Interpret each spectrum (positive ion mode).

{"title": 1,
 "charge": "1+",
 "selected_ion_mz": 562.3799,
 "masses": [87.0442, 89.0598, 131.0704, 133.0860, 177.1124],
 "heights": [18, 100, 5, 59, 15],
 "ion": ["C4H7O2+", "C4H9O2+", "C6H11O3+", "C6H13O3+", "C8H17O4+"]}
ID: Ion C25H56NO12+, likely [M+NH4]+ of C25H52O12; structure open. Class: Organooxygen compounds. Confidence 0.97. Retention time: 5.5 min.
Possible structures for C25H52O12 [M+NH4]+ (probability): CC(C)OCCOCCOCCOCCOCCOCCOCCOCCOCCOCCOCCO 0.06; CCOCCOCCOCCOCCOCCOCCOCCOCCOCCOCCOCCOC 0.05; CC(COCCOCCOCCOCCOCCO)OCC(C)OCC(C)OCCOCCOCCO (in silico) 0.04; not listed 0.85

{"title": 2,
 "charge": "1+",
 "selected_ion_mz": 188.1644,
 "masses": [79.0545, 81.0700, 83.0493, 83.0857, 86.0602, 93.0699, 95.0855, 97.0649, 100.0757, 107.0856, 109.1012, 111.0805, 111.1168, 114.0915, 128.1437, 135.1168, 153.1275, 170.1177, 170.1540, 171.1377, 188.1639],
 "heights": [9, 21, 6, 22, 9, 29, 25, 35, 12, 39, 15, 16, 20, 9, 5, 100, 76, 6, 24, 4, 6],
 "ion": ["C6H7+ (loss of C4H15NO2)", "C6H9+ (loss of C4H13NO2)", "C5H7O+ (loss of C5H15NO)", "C6H11+ (loss of C4H11NO2)", "C4H8NO+ (loss of C6H14O)", "C7H9+ (loss of C3H13NO2)", "C7H11+ (loss of C3H11NO2)", "C6H9O+ (loss of C4H13NO)", "C5H10NO+ (loss of C5H12O)", "C8H11+ (loss of C2H11NO2)", "C8H13+ (loss of C2H9NO2)", "C7H11O+ (loss of C3H11NO)", "C8H15+ (loss of C2H7NO2)", "C6H12NO+ (loss of C4H10O)", "C8H18N+ (loss of C2H4O2)", "C10H15+ (loss of 2 H2O + NH3)", "C10H17O+ (loss of H2O + NH3)", "", "C10H20NO+ (loss of H2O)", "C10H19O2+ (loss of NH3)", "C10H22NO2+ (precursor)"]}
ID: Composition C10H22NO2+; not identified further. Confidence 1.00. Retention time: 5.1 min.

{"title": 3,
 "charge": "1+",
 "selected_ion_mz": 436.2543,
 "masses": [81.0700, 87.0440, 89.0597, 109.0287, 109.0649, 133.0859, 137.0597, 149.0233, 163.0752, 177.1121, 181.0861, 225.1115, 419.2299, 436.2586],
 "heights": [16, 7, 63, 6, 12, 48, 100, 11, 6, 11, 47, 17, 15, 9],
 "ion": ["C6H9+", "C4H7O2+", "C4H9O2+", "C6H5O2+", "C7H9O+", "C6H13O3+", "C8H9O2+", "C8H5O3+", "C10H11O2+", "C8H17O4+", "C10H13O3+", "C12H17O4+", "", "C20H38NO9+ (precursor)"]}
ID: Ion C20H38NO9+, likely [M+NH4]+ of C20H34O9; structure open. Class: Phenol ethers. Confidence 1.00. Retention time: 5.2 min.

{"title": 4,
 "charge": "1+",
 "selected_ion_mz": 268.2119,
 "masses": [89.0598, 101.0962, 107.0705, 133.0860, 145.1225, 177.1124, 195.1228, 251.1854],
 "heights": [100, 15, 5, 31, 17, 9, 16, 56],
 "ion": ["C4H9O2+ (loss of C8H21NO3)", "C6H13O+ (loss of C6H17NO4)", "C4H11O3+ (loss of C8H19NO2)", "C6H13O3+ (loss of C6H17NO2)", "C8H17O2+ (loss of C4H13NO3)", "", "C8H19O5+ (loss of C4H11N)", "C12H27O5+ (loss of NH3)"]}
ID: C12H26O5, seen as [M+NH4]+; assigned to Tetraethyleneglycol monobutyl ether, CCCCOCCOCCOCCOCCO. Class: Organooxygen compounds. Confidence 0.92. Retention time: 5.7 min.
Possible structures for C12H26O5 [M+NH4]+ (probability): Tetraethyleneglycol monobutyl ether, CCCCOCCOCCOCCOCCO 0.92; not listed 0.08

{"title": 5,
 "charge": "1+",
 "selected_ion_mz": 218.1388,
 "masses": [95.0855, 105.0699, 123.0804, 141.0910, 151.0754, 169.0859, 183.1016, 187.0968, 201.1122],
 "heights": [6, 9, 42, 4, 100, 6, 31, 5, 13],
 "ion": ["C7H11+ (loss of C3H9NO4)", "C8H9+ (loss of C2H11NO4)", "C8H11O+ (loss of C2H9NO3)", "C8H13O2+ (loss of C2H7NO2)", "C9H11O2+ (loss of CH9NO2)", "C9H13O3+ (loss of CH7NO)", "C10H15O3+ (loss of H2O + NH3)", "C9H15O4+ (loss of CH5N)", "C10H17O4+ (loss of NH3)"]}
ID: Composition C10H20NO4+; not identified further. Confidence 1.00. Retention time: 5.8 min.

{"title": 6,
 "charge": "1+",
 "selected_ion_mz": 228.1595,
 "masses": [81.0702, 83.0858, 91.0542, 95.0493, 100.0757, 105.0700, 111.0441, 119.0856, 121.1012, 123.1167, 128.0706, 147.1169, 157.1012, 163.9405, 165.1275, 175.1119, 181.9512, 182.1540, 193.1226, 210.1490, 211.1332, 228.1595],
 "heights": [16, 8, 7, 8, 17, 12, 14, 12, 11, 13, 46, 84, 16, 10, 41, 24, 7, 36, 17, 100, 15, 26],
 "ion": ["C6H9+ (loss of C6H13NO3)", "C6H11+ (loss of C6H11NO3)", "C7H7+ (loss of C5H15NO3)", "C6H7O+ (loss of C6H15NO2)", "C5H10NO+ (loss of C7H12O2)", "C8H9+ (loss of C4H13NO3)", "C6H7O2+ (loss of C6H15NO)", "C9H11+ (loss of C3H11NO3)", "C9H13+ (loss of C3H9NO3)", "C9H15+ (loss of C3H7NO3)", "C6H10NO2+ (loss of C6H12O)", "C11H15+ (loss of CH7NO3)", "C12H13+ (loss of H9NO3)", "", "C11H17O+ (loss of CH5NO2)", "C12H15O+ (loss of 2 H2O + NH3)", "", "C11H20NO+ (loss of CH2O2)", "C12H17O2+ (loss of H2O + NH3)", "C12H20NO2+ (loss of H2O)", "C12H19O3+ (loss of NH3)", "C12H22NO3+ (precursor)"]}
ID: Composition C12H22NO3+; not identified further. Confidence 1.00. Retention time: 5.6 min.

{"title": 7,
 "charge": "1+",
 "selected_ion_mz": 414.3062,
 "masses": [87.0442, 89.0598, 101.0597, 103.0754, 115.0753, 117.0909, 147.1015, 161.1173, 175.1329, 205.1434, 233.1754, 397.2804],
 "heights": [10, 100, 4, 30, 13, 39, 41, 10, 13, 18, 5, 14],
 "ion": ["C4H7O2+", "C4H9O2+", "C5H9O2+", "C5H11O2+", "C6H11O2+", "C6H13O2+", "C7H15O3+", "C8H17O3+", "C9H19O3+", "C10H21O4+", "", "C19H41O8+ (loss of NH3)"]}
ID: Ion C19H44NO8+, likely [M+NH4]+ of C19H40O8; structure open. Class: Organooxygen compounds. Confidence 0.92. Retention time: 5.8 min.

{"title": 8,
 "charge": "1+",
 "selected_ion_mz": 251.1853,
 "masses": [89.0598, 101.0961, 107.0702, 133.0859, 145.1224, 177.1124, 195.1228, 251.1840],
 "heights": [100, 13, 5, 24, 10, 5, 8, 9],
 "ion": ["C4H9O2+ (loss of C8H18O3)", "C6H13O+ (loss of C6H14O4)", "C4H11O3+ (loss of C8H16O2)", "C6H13O3+ (loss of C6H14O2)", "C8H17O2+ (loss of C4H10O3)", "C8H17O4+ (loss of C4H10O)", "C8H19O5+ (loss of C4H8)", "C12H27O5+ (precursor)"]}
ID: Level 2: Tetraethyleneglycol monobutyl ether | C12H26O5 | [M+H]+ | C(O)COCCOCCOCCOCCCC May be an in-source fragment of scan 4. Retention time: 5.6 min.

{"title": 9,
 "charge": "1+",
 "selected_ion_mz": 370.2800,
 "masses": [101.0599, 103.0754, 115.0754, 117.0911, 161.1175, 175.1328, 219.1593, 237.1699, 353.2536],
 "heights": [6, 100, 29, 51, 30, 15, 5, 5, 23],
 "ion": ["C5H9O2+", "C5H11O2+", "C6H11O2+", "C6H13O2+", "C8H17O3+", "C9H19O3+ (loss of C8H21NO4)", "", "C11H25O5+ (loss of C6H15NO2)", "C17H37O7+ (loss of NH3)"]}
ID: Ion C17H40NO7+, likely [M+NH4]+ of C17H36O7; structure open. Class: Organooxygen compounds. Confidence 0.98. Retention time: 5.7 min.
Possible structures for C17H36O7 [M+NH4]+ (probability): CC(O)COC(C)COC(C)COC(C)COC(C)COCCO (in silico) 0.07; OCCCOCCCOCCCOCCCOCCOCCCO (in silico) 0.03; not listed 0.90

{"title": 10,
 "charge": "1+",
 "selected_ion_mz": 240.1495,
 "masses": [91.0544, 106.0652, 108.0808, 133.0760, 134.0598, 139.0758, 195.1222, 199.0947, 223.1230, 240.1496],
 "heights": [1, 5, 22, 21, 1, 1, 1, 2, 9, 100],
 "ion": ["C7H7+ (loss of C8H11N3)", "C7H8N+ (loss of C8H10N2)", "C7H10N+ (loss of C8H8N2)", "C8H9N2+ (loss of C7H9N)", "", "", "", "", "C15H15N2+ (loss of NH3)", "C15H18N3+ (precursor)"]}
ID: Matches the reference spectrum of Ditolylguanidine. Formula C15H17N3, ion [M+H]+, structure Cc1ccccc1NC(=N)Nc1ccccc1C. Class: Benzene and substituted derivatives. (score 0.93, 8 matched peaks). Retention time: 5.2 min.

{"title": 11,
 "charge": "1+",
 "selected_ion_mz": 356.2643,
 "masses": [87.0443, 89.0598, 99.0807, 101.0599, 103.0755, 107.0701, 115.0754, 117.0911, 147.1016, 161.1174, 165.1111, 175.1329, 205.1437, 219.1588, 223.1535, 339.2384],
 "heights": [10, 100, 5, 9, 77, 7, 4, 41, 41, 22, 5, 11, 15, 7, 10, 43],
 "ion": ["C4H7O2+", "C4H9O2+", "C6H11O+", "C5H9O2+", "C5H11O2+", "C4H11O3+", "C6H11O2+", "C6H13O2+", "C7H15O3+", "C8H17O3+ (loss of C8H21NO4)", "", "C9H19O3+ (loss of C7H19NO4)", "", "", "C10H23O5+ (loss of C6H15NO2)", "C16H35O7+ (loss of NH3)"]}
ID: Ion C16H38NO7+, likely [M+NH4]+ of C16H34O7; structure open. Class: Organooxygen compounds. Confidence 0.98. Retention time: 5.1 min.
Possible structures for C16H34O7 [M+NH4]+ (probability): OCCCOCCCOCCCOCCCOCCOCCO (in silico) 0.07; CC(O)COC(C)COC(C)COC(C)COCCOCCO 0.04; not listed 0.89

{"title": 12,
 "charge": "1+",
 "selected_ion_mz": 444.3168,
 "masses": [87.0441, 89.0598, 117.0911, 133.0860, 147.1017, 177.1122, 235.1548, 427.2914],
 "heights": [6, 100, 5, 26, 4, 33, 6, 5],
 "ion": ["C4H7O2+", "C4H9O2+", "C6H13O2+", "C6H13O3+", "C7H15O3+", "C8H17O4+", "C11H23O5+", "C20H43O9+ (loss of NH3)"]}
ID: Ion C20H46NO9+, likely [M+NH4]+ of C20H42O9; structure open. Class: Organooxygen compounds. Confidence 0.99. Retention time: 5.5 min.
Possible structures for C20H42O9 [M+NH4]+ (probability): CC(O)COC(C)COC(C)COC(C)COCCOCCOCCOCCO (in silico) 0.12; CC(CO)OCC(C)OCC(C)OCC(C)OCCOCCOCCOCCO (in silico) 0.09; not listed 0.79

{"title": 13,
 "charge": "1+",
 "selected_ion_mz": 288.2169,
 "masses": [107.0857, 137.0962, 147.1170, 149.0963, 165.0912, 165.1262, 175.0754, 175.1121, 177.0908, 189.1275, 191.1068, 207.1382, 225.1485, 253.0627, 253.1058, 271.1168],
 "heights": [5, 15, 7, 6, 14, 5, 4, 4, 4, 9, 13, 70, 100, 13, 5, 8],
 "ion": ["C8H11+ (loss of C7H19NO4)", "C9H13O+ (loss of C6H17NO3)", "C11H15+ (loss of C4H15NO4)", "C10H13O+ (loss of C5H17NO3)", "", "", "", "C12H15O+ (loss of C3H15NO3)", "", "C13H17O+ (loss of C2H13NO3)", "", "C13H19O2+ (loss of C2H11NO2)", "C13H21O3+ (loss of C2H9NO)", "", "", ""]}
ID: Ion C15H30NO4+, likely [M+NH4]+ of C15H26O4; structure open. Confidence 0.92. Retention time: 5.4 min.

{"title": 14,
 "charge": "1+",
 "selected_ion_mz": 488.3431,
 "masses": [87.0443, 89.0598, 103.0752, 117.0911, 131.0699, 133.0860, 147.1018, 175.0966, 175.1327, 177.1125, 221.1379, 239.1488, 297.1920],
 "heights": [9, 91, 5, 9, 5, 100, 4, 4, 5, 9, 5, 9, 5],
 "ion": ["C4H7O2+", "C4H9O2+", "", "", "C6H11O3+", "C6H13O3+", "", "C8H15O4+", "", "C8H17O4+", "C10H21O5+", "C10H23O6+", ""]}
ID: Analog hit: undecaethylene glycol | OCCOCCOCCOCCOCCOCCOCCOCCOCCOCCOCCO | [M+NH4]+ | delta -31.9898 | -O2. (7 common, 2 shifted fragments) So [M+NH4]+ of C22H46O10. Most simply two oxygens fewer, position undetermined. The link is tentative. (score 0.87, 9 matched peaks). Retention time: 5.6 min.

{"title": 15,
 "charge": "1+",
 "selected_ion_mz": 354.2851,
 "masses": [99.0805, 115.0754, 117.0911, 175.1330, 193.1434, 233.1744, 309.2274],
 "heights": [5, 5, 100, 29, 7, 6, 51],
 "ion": ["C6H11O+", "C6H11O2+", "C6H13O2+", "C9H19O3+ (loss of C8H21NO3)", "C9H21O4+ (loss of C8H19NO2)", "", "C15H33O6+ (loss of C2H7N)"]}
ID: Ion C17H40NO6+, likely [M+NH4]+ of C17H36O6; structure open. Class: Organooxygen compounds. Confidence 0.98. Retention time: 5.4 min.
Possible structures for C17H36O6 [M+NH4]+ (probability): CCOCC(C)OCC(C)OCC(C)OCC(C)OCC(C)O 0.43; CCOC(C)COC(C)COC(C)COC(C)COC(C)CO 0.11; CCOCCCOCCCOCCCOCCCOCCCO (in silico) 0.03; not listed 0.43

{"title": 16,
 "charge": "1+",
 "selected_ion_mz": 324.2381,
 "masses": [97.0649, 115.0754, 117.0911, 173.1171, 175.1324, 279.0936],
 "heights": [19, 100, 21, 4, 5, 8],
 "ion": ["C6H9O+", "C6H11O2+", "C6H13O2+", "C9H17O3+ (loss of C6H17NO3)", "C9H19O3+ (loss of C6H15NO3)", ""]}
ID: Ion C15H34NO6+, likely [M+NH4]+ of C15H30O6; structure open. Confidence 0.99. Retention time: 5.5 min.

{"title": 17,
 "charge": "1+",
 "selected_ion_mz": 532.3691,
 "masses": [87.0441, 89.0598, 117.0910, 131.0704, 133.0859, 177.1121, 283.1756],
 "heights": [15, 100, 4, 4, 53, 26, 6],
 "ion": ["C4H7O2+", "C4H9O2+", "C6H13O2+", "C6H11O3+", "C6H13O3+", "C8H17O4+", "C12H27O7+"]}
ID: Ion C24H54NO11+, likely [M+NH4]+ of C24H50O11; structure open. Class: Organooxygen compounds. Confidence 0.96. Retention time: 5.8 min.
Possible structures for C24H50O11 [M+NH4]+ (probability): CC(CO)OCC(C)OCC(C)OCC(C)OCCOCCOCCOCCOCCOCCO (in silico) 0.08; CCCCOCCOCCOCCOCCOCCOCCOCCOCCOCCOCCO 0.08; CCC(C)OCCOCCOCCOCCOCCOCCOCCOCCOCCOCCO 0.04; not listed 0.80

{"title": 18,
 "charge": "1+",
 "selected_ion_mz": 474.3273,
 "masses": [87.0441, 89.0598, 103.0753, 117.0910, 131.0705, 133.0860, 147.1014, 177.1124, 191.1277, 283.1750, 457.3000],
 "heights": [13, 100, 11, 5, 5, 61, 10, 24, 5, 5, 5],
 "ion": ["C4H7O2+", "C4H9O2+", "C5H11O2+", "C6H13O2+", "C6H11O3+", "C6H13O3+", "C7H15O3+", "C8H17O4+", "C9H19O4+", "C12H27O7+ (loss of C9H21NO3)", "C21H45O10+ (loss of NH3)"]}
ID: Ion C21H48NO10+, likely [M+NH4]+ of C21H44O10; structure open. Class: Organooxygen compounds. Confidence 0.97. Retention time: 5.1 min.
Possible structures for C21H44O10 [M+NH4]+ (probability): CCOCCOCCOCCOCCOCCOCCOCCOCCOCCOC 0.12; not listed 0.88

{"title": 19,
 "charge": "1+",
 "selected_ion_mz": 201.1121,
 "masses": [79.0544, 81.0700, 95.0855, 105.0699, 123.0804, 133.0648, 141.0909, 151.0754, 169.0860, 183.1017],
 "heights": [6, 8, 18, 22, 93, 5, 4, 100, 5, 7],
 "ion": ["C6H7+ (loss of C4H10O4)", "C6H9+ (loss of C4H8O4)", "C7H11+ (loss of C3H6O4)", "C8H9+ (loss of C2H8O4)", "C8H11O+ (loss of C2H6O3)", "C9H9O+ (loss of CH8O3)", "C8H13O2+ (loss of C2H4O2)", "C9H11O2+ (loss of CH6O2)", "C9H13O3+ (loss of CH4O)", "C10H15O3+ (loss of H2O)"]}
ID: Composition C10H17O4+; not identified further. Confidence 1.00. Retention time: 5.8 min.

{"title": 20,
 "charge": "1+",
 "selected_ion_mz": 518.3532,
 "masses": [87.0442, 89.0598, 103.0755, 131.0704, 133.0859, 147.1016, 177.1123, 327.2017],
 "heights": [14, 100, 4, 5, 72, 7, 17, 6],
 "ion": ["C4H7O2+", "C4H9O2+", "C5H11O2+", "C6H11O3+", "C6H13O3+", "C7H15O3+", "C8H17O4+", "C14H31O8+ (loss of C9H21NO3)"]}
ID: Ion C23H52NO11+, likely [M+NH4]+ of C23H48O11; structure open. Class: Organooxygen compounds. Confidence 0.96. Retention time: 5.3 min.

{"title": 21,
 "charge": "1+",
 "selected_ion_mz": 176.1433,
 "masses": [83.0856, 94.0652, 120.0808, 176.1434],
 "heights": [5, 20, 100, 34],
 "ion": ["C6H11+ (loss of C6H7N)", "C6H8N+ (loss of C6H10)", "C8H10N+ (loss of C4H8)", "C12H18N+ (precursor)"]}
ID: Composition C12H18N+; not identified further. Confidence 1.00. Retention time: 5.1 min.

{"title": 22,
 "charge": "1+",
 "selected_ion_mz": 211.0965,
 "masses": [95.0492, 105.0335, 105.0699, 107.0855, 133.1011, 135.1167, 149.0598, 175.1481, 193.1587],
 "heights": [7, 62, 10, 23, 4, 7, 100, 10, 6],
 "ion": ["C6H7O+ (loss of C5H8O3)", "C7H5O+ (loss of C4H10O3)", "C8H9+ (loss of C3H6O4)", "C8H11+ (loss of C3H4O4)", "C10H13+ (loss of CH2O4)", "", "C9H9O2+ (loss of C2H6O2)", "", ""]}
ID: Ion C11H15O4+, likely [M+H]+ of C11H14O4; structure open. Class: Benzene and substituted derivatives. Confidence 0.99. Retention time: 5.7 min.
Possible structures for C11H14O4 [M+H]+ (probability): 2-(2-Hydroxyethoxy)ethyl benzoate, O=C(OCCOCCO)c1ccccc1 0.37; not listed 0.63

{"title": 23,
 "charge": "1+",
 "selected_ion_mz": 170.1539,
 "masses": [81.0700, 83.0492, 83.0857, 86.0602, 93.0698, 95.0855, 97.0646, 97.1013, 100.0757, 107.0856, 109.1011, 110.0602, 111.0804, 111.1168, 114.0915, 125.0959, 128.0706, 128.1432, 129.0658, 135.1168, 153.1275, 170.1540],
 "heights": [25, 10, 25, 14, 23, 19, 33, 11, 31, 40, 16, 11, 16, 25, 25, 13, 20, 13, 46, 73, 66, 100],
 "ion": ["C6H9+ (loss of C4H11NO)", "C5H7O+ (loss of C5H13N)", "C6H11+ (loss of C4H9NO)", "C4H8NO+ (loss of C6H12)", "C7H9+ (loss of C3H11NO)", "C7H11+ (loss of C3H9NO)", "C6H9O+ (loss of C4H11N)", "C7H13+ (loss of C3H7NO)", "C5H10NO+ (loss of C5H10)", "C8H11+ (loss of C2H9NO)", "C8H13+ (loss of C2H7NO)", "", "C7H11O+ (loss of C3H9N)", "C8H15+ (loss of C2H5NO)", "C6H12NO+ (loss of C4H8)", "C8H13O+ (loss of C2H7N)", "", "C8H18N+ (loss of C2H2O)", "", "C10H15+ (loss of H2O + NH3)", "C10H17O+ (loss of NH3)", "C10H20NO+ (precursor)"]}
ID: Composition C10H20NO+; not identified further. Confidence 1.00. Retention time: 5.8 min.

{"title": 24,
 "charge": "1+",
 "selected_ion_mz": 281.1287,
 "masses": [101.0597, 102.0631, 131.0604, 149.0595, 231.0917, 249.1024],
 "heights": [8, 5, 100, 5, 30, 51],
 "ion": ["C5H9O2+ (loss of C12H8N2)", "", "C8H7N2+ (loss of C9H10O2)", "C9H9O2+ (loss of C8H8N2)", "C16H11N2+ (loss of CH6O2)", "C16H13N2O+ (loss of CH4O)"]}
ID: Ion C17H17N2O2+, likely [M+H]+ of C17H16N2O2; structure open. Confidence 0.81. Retention time: 5.1 min.

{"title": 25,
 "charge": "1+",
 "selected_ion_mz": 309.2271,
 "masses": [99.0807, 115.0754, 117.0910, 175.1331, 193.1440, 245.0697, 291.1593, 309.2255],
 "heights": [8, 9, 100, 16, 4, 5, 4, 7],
 "ion": ["C6H11O+", "C6H11O2+ (loss of C9H22O4)", "C6H13O2+ (loss of C9H20O4)", "C9H19O3+ (loss of C6H14O3)", "C9H21O4+ (loss of C6H12O2)", "", "", "C15H33O6+ (precursor)"]}
ID: Composition C15H33O6+; not identified further. Class: Organooxygen compounds. Confidence 1.00. Retention time: 5.6 min.

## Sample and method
Instrument: Q Exactive
Method: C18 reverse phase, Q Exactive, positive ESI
Run type: blank
Study: Lab ETNP 2017 and 2018
Keywords: DOM, marine metabolomes
